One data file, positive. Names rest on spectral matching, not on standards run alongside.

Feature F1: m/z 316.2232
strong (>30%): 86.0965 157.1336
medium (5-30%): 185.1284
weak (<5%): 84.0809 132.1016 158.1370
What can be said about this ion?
Fragments: 185.1284 C9H17N2O2+, 157.1336 C8H17N2O+, 86.0965 C5H12N+. Ion C15H30N3O4+, likely [M+H]+ of C15H29N3O4; structure open. Confidence 1.00. Retention 1.9 min.
Ranked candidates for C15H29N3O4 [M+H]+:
- Ala-Ile-Ile, CCC(C)C(NC(=O)C(NC(=O)C(C)N)C(C)CC)C(=O)O (0.08)
- Ala-Ile-Leu, CCC(C)C(NC(=O)C(C)N)C(=O)NC(CC(C)C)C(=O)O (0.06)
- Ala-Leu-Ile, CCC(C)C(NC(=O)C(CC(C)C)NC(=O)C(C)N)C(=O)O (0.05)
- Ala-Leu-Leu, CC(C)CC(NC(=O)C(CC(C)C)NC(=O)C(C)N)C(=O)O (0.03)
- not listed (0.78)

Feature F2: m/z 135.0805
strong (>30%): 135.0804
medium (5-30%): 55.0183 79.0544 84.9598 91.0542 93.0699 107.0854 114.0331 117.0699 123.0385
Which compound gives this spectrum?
Fragments: 79.0544 C6H7+, 55.0183 C3H3O+. The ion is C9H11O+. Confidence 1.00. Retention 2.1 min.

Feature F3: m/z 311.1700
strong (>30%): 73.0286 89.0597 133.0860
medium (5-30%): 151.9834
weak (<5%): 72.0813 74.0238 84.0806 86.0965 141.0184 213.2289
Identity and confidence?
Fragment formulas: 133.0860 C6H13O3+, 89.0597 C4H9O2+, 73.0286 C3H5O2+. Ion C13H27O8+, likely [M+H]+ of C13H26O8; structure open. Confidence 0.96. Retention 2.1 min.
Ranked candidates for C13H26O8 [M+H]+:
- O=COCCOCCOCCOCCOCCOCCO (0.57)
- O=C(O)CCOCCOCCOCCOCCOCCO (0.03)
- not listed (0.40)

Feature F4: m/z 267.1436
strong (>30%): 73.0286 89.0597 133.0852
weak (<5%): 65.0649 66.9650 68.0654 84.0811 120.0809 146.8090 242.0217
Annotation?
Fragment formulas: 133.0852 C6H13O3+, 89.0597 C4H9O2+, 73.0286 C3H5O2+. Ion C11H23O7+, likely [M+H]+ of C11H22O7; structure open. Confidence 0.97. Retention 2.3 min.
Ranked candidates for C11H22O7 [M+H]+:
- O=COCCOCCOCCOCCOCCO (in silico) (0.22)
- not listed (0.78)

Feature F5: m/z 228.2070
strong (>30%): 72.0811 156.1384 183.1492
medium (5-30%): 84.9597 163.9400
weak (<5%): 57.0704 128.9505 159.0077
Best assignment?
Assigned ions: 183.1492 C10H19N2O+, 156.1384 C9H18NO+, 72.0811 C4H10N+. The ion is C12H26N3O+. Confidence 0.92. Retention 2.5 min.

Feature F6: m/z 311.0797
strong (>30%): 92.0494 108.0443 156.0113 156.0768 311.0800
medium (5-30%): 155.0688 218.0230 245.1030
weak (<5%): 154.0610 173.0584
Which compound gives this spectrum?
Peaks explained: 156.0768 C6H10N3O2+, 156.0113 C6H6NO2S+, 108.0443 C6H6NO+. Putatively Sulfadimethoxine (C12H14N4O4S, [M+H]+): COc1cc(NS(=O)(=O)c2ccc(N)cc2)nc(OC)n1 The spectrum does not separate it from Sulfadoxine (COc1ncnc(NS(=O)(=O)c2ccc(N)cc2)c1OC). Retention 2.6 min.

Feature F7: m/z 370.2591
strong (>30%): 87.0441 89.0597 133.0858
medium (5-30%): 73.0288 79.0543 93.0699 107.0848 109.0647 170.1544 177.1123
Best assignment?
Fragment formulas: 109.0647 C7H9O+, 87.0441 C4H7O2+. The ion is C20H36NO5+. Confidence 0.96. Retention 2.8 min.

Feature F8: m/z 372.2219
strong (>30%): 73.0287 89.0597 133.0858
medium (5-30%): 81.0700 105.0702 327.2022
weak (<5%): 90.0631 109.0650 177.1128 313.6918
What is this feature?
Main product ions: 327.2022 C14H31O8+, 133.0858 C6H13O3+, 105.0702 C8H9+, 89.0597 C4H9O2+, 81.0700 C6H9+, 73.0287 C3H5O2+. Ion C15H34NO9+, likely [M+NH4]+ of C15H30O9; structure open. Confidence 0.97. Retention 2.8 min.
Ranked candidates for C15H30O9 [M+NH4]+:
- O=COCCOCCOCCOCCOCCOCCOCCO (in silico) (0.22)
- O=C(O)CCOCCOCCOCCOCCOCCOCCO (0.05)
- not listed (0.73)

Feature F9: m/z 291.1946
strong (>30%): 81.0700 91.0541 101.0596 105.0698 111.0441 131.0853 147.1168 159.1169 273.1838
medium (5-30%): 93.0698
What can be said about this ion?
Fragments: 159.1169 C12H15+, 147.1168 C11H15+, 131.0853 C10H11+, 105.0698 C8H9+, 101.0596 C5H9O2+, 91.0541 C7H7+. The ion is C18H27O3+. Confidence 1.00. Retention 2.9 min.

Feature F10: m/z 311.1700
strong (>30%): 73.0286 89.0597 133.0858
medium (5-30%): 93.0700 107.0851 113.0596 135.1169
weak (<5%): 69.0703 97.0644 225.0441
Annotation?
Main product ions: 135.1169 C10H15+, 133.0858 C6H13O3+, 107.0851 C8H11+, 93.0700 C7H9+, 89.0597 C4H9O2+, 73.0286 C3H5O2+. Ion C13H27O8+, likely [M+H]+ of C13H26O8; structure open. Confidence 0.95. Retention 3.0 min.
Ranked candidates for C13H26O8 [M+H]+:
- O=COCCOCCOCCOCCOCCOCCO (0.56)
- O=C(O)CCOCCOCCOCCOCCOCCO (0.03)
- not listed (0.41)

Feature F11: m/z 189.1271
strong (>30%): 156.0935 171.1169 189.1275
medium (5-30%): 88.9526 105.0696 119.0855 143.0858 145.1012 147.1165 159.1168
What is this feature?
Peaks explained: 171.1169 C13H15+, 159.1168 C12H15+, 147.1165 C11H15+, 145.1012 C11H13+. The ion is C13H17O+. Confidence 1.00. Retention 3.0 min.

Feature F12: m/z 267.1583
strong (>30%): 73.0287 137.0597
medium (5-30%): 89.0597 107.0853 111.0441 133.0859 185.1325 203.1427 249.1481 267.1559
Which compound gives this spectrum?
Assigned ions: 249.1481 C15H21O3+, 137.0597 C8H9O2+, 73.0287 C3H5O2+. The ion is C15H23O4+. Confidence 1.00. Retention 3.0 min.

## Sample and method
Source given for the study: environmental samples
Instrument: Q Exactive
Preparation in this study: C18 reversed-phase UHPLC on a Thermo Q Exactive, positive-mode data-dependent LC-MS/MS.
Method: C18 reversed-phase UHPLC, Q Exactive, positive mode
Study: EMP 500 Metabolomics
